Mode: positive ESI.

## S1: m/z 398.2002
[79.0546,20] = C6H7+; [81.0337,12] = C5H5O+; [81.0701,28] = C6H9+; [83.0859,15] = C6H11+; [91.0543,16] = C7H7+; [93.0701,20] = C7H9+; [95.0493,48] = C6H7O+; [95.0856,33] = C7H11+; [99.0264,29] = C5H7S+; [105.0699,19] = C8H9+; [107.0496,17] = C7H7O+; [107.0858,19] = C8H11+; [109.1013,16] = C8H13+; [119.0856,13] = C9H11+; [121.1014,13] = C9H13+; [122.0272,18] = C3H8NO2S+; [123.0443,48] = C7H7O2+; [123.1169,12] = C9H15+; [135.0807,13] = C9H11O+; [135.1171,16] = C10H15+; [147.1170,26] = C11H15+; [154.0688,19] = C8H12NS+; [155.0164,20] = C7H7O2S+; [165.1276,13] = C11H17O+; [180.0480,27] = C9H10NOS+; [200.0743,80] = C9H14NO2S+; [205.1591,19] = C14H21O+; [207.1387,13] = C13H19O2+; [208.0432,16] = C10H10NO2S+; [210.0584,17] = C10H12NO2S+; [226.0533,20] = C10H12NO3S+; [259.1695,100] = C17H23O2+; [277.1798,40] = C17H25O3+; [277.2159,27] = C18H29O2+; [300.1618,20]; [380.1894,15] = C20H30NO4S+ (H2O lost)
Interpretation: Tentative composition C20H32NO5S+. (p = 0.70). tR 9.5 min.

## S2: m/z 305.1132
[118.0653,8] = C8H8N+; [130.0654,74] = C9H8N+; [132.0810,28] = C9H10N+; [142.0655,7] = C10H8N+; [144.0808,6] = C10H10N+; [146.0603,25] = C9H8NO+; [157.0766,5] = C10H9N2+; [158.0605,18] = C10H8NO+; [158.0838,6]; [159.0921,67] = C10H11N2+; [160.0759,7] = C10H10NO+; [170.0603,33] = C11H8NO+; [173.0713,5] = C10H9N2O+; [181.0763,9] = C12H9N2+; [184.0760,15] = C12H10NO+; [185.0713,62] = C11H9N2O+; [187.0873,5] = C11H11N2O+; [188.0709,44] = C11H10NO2+; [199.0871,5] = C12H11N2O+; [200.0710,21] = C12H10NO2+; [209.0713,5] = C13H9N2O+ (C2H8O4 lost); [227.0821,100] = C13H11N2O2+ (C2H6O3 lost); [241.0975,11] = C14H13N2O2+ (CH2O2 + H2O lost); [259.1079,95] = C14H15N2O3+ (CH2O2 lost); [287.1015,6]
Interpretation: Likely formula C15H16N2O5 ([M+H]+, ion C15H17N2O5+). (p = 1.00). tR 9.7 min.
Chance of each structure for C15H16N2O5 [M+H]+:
  COC(=O)CC(=O)NC(Cc1c[nH]c2ccccc12)C(=O)O (in silico): 17%
  something else: 83%

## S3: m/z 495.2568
[201.0374,4] = C6H10NaO6+; [203.0528,35] = C6H12NaO6+; [315.1934,72] = C18H28NaO3+; [317.2087,6] = C18H30NaO3+; [333.2039,8] = C18H30NaO4+; [495.2569,100] = C24H40NaO9+ precursor
Interpretation: Likely formula C24H40O9 ([M+Na]+, ion C24H40NaO9+). (p = 0.96). tR 9.3 min.

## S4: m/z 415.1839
[79.0546,1] = C6H7+; [81.0702,2] = C6H9+; [84.0446,1] = C4H6NO+; [91.0546,1] = C7H7+; [95.0859,1] = C7H11+; [99.0266,1]; [105.0701,1] = C8H9+; [107.0858,1] = C8H11+; [109.0284,1] = C6H5O2+; [119.0859,1] = C9H11+; [121.1014,1] = C9H13+; [123.0533,2] = C4H8N2NaO+; [123.1170,1] = C9H15+; [124.0374,1] = C4H7NNaO2+; [135.0807,1] = C9H11O+; [147.0445,1] = C9H7O2+; [151.0481,11] = C5H8N2NaO2+; [152.0322,7] = C5H7NNaO3+; [169.0587,8] = C5H10N2NaO3+; [176.0811,1]; [177.0553,1] = C10H9O3+; [209.0791,1] = C9H14NaO4+; [216.0697,3]; [217.0726,2]; [255.1210,1] = C11H20NaO5+; [268.1310,13] = C15H19NNaO2+; [269.1151,2] = C15H18NaO3+; [287.1253,7]; [310.1788,1] = C18H25NNaO2+; [329.1575,1]; [353.0678,1]; [353.1870,1]; [371.1659,3]; [397.1776,1]; [398.1586,7] = C20H25NNaO6+ (NH3 lost); [415.1857,100] = C20H28N2NaO6+ precursor
Interpretation: Likely formula C20H28N2O6 ([M+Na]+, ion C20H28N2NaO6+). (p = 0.97). tR 9.2 min.
Chance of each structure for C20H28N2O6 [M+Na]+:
  CC(C=CC1(O)C(C)=CC(=O)CC1(C)C)=CC(=O)NC(CCC(N)=O)C(=O)O: 45%
  something else: 55%

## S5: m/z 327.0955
[79.0546,4] = C6H7+; [81.0702,12] = C6H9+; [91.0545,5] = C7H7+; [93.0702,5] = C7H9+; [95.0494,2] = C6H7O+; [95.0856,12] = C7H11+; [97.1014,2] = C7H13+; [105.0702,4] = C8H9+; [107.0858,5] = C8H11+; [109.0652,3] = C7H9O+; [109.1014,5] = C8H13+; [119.0859,4] = C9H11+; [121.1013,4] = C9H13+; [123.0419,9] = C5H8NaO2+; [123.0811,6] = C8H11O+; [123.1172,2]; [125.0963,4] = C8H13O+; [127.0393,4] = C6H7O3+; [135.0804,2] = C9H11O+; [137.0586,6]; [137.0967,2] = C9H13O+; [139.0368,3] = C5H8NaO3+; [141.0161,33] = C4H6NaO4+; [147.0448,2] = C9H7O2+; [149.0965,3] = C10H13O+; [165.0912,4] = C10H13O2+; [179.0677,2] = C8H12NaO3+; [181.0738,36] = C10H10N2Na+; [195.1005,5]; [227.0793,8] = C11H12N2NaO2+; [253.1054,5]; [291.1961,5]; [295.0684,13] = C14H12N2NaO4+ (CH4O lost); [299.1470,5]; [310.3465,2]; [327.0960,100] = C15H16N2NaO5+ precursor
Interpretation: Likely formula C15H16N2O5 ([M+Na]+, ion C15H16N2NaO5+). Another ion of the same compound would help confirm this. (p = 0.92). tR 9.8 min.

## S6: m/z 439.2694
[79.0545,41] = C6H7+; [81.0338,69] = C5H5O+; [81.0701,67] = C6H9+; [83.0858,18] = C6H11+; [85.0287,24] = C4H5O2+; [91.0543,31] = C7H7+; [93.0700,60] = C7H9+; [95.0494,23] = C6H7O+; [95.0857,48] = C7H11+; [97.0287,23] = C5H5O2+; [97.1013,24] = C7H13+; [99.0443,17] = C5H7O2+; [105.0700,38] = C8H9+; [107.0856,45] = C8H11+; [109.0286,42] = C6H5O2+; [109.1013,41] = C8H13+; [111.0446,19] = C6H7O2+; [119.0859,35] = C9H11+; [121.1014,38] = C9H13+; [123.0805,18] = C8H11O+; [125.0964,22] = C8H13O+; [127.0393,47] = C6H7O3+; [131.0859,23] = C10H11+; [133.1014,24] = C10H13+; [135.1172,30] = C10H15+; [137.0962,17] = C9H13O+; [145.1015,18] = C11H13+; [147.1170,19] = C11H15+; [149.1327,17] = C11H17+; [151.1120,17] = C10H15O+; [161.1330,21] = C12H17+; [173.1336,16] = C13H17+; [191.1435,23] = C13H19O+; [277.1414,27]; [277.2162,100] = C18H29O2+; [421.2616,20]
Interpretation: Composition C24H39O7+; not identified further. (p = 0.98). tR 9.2 min.

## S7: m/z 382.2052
[79.0545,1] = C6H7+; [81.0702,2] = C6H9+; [88.0396,1] = C3H6NO2+; [91.0545,1] = C7H7+; [93.0700,1] = C7H9+; [105.0700,1] = C8H9+; [109.0651,1] = C7H9O+; [123.1168,1] = C9H15+; [135.0807,1] = C9H11O+; [150.0919,1] = C9H12NO+; [161.0966,1] = C11H13O+; [162.0918,1] = C10H12NO+; [163.0995,1]; [176.1074,1] = C11H14NO+; [177.1153,1]; [202.1232,1] = C13H16NO+; [208.0799,1] = C11H14NOS+; [260.2010,4] = C17H26NO+; [278.2114,6] = C17H28NO2+; [286.2172,1] = C19H28NO+ (CH4O3S lost); [304.2266,2] = C19H30NO2+ (CH2O2S lost); [318.1884,8] = C19H28NOS+ (CH2O2 + H2O lost); [336.1991,15] = C19H30NO2S+ (CH2O2 lost); [364.1948,15] = C20H30NO3S+ (H2O lost); [382.2055,100] = C20H32NO4S+ precursor
Interpretation: Tentative composition C20H32NO4S+. (p = 0.70). tR 9.2 min.

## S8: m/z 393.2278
[79.0545,42] = C6H7+; [81.0337,36] = C5H5O+; [81.0701,55] = C6H9+; [85.0286,26] = C4H5O2+; [91.0543,67] = C7H7+; [93.0700,46] = C7H9+; [95.0856,33] = C7H11+; [97.0285,23] = C5H5O2+; [105.0699,43] = C8H9+; [107.0857,26] = C8H11+; [109.0286,22] = C6H5O2+; [117.0699,38] = C9H9+; [119.0858,48] = C9H11+; [121.1014,57] = C9H13+; [127.0392,22] = C6H7O3+; [129.0700,31] = C10H9+; [131.0857,67] = C10H11+; [133.1013,60] = C10H13+; [135.1170,32] = C10H15+; [143.0856,33] = C11H11+; [145.1014,64] = C11H13+; [147.1170,26] = C11H15+; [157.1014,34] = C12H13+; [159.1167,24] = C12H15+; [163.0393,29] = C9H7O3+; [169.1013,27] = C13H13+; [171.1169,36] = C13H15+; [183.1168,23] = C14H15+; [211.1481,27] = C16H19+; [213.1640,42] = C16H21+; [231.0115,36]; [231.1751,28] = C16H23O+; [349.1266,31]; [357.2068,45] = C22H29O4+ (2 H2O lost); [375.2176,64] = C22H31O5+ (H2O lost); [393.2300,100] = C22H33O6+ precursor
Interpretation: Tentative composition C22H33O6+. (p = 0.87). tR 9.5 min.

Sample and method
Sample origin: Solanum lycopersicum
Instrument: Q Exactive
Sample metadata: method: Scherzo column, positive ESI, Q Exactive; extract: methanol-water (1:1); material: Mesocarp
Project: Tomato Endophyte Positive Mode
Tags: Tomato, Endophyte
